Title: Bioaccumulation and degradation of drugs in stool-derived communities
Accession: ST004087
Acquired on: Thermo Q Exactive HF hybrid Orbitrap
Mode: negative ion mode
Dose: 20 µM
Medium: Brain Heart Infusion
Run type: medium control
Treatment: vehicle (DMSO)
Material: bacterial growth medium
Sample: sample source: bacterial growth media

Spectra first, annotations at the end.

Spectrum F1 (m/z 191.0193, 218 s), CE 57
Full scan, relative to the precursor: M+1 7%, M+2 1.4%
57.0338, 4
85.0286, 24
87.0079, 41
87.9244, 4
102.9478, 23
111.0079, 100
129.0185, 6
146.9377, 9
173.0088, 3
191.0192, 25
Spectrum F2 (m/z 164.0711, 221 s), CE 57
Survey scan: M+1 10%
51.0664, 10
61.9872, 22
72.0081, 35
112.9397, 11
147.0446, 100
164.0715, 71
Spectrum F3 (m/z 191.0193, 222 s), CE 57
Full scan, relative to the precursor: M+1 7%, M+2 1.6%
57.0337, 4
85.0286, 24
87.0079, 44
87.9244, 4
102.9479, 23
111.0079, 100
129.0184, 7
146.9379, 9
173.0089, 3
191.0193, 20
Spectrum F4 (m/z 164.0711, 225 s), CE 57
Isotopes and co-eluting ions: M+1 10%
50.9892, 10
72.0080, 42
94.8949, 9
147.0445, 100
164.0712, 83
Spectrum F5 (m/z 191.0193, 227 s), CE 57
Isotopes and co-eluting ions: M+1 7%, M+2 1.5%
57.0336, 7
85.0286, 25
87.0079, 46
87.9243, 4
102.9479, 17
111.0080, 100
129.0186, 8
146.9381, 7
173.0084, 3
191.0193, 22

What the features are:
F1 (191.0193): Neutral formula C6H8O7 ([M-H]-); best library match Citric acid, SMILES O=C(O)CC(O)(CC(=O)O)C(=O)O.
F2 (164.0711): The ion is C9H10NO2-.
F3 (191.0193): Neutral formula C6H8O7 ([M-H]-); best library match Citric acid, SMILES O=C(O)CC(O)(CC(=O)O)C(=O)O.
F4 (164.0711): Likely formula C9H11NO2 ([M-H]-, ion C9H10NO2-).
F5 (191.0193): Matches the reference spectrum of Citric acid. Formula C6H8O7, ion [M-H]-, structure O=C(O)CC(O)(CC(=O)O)C(=O)O.
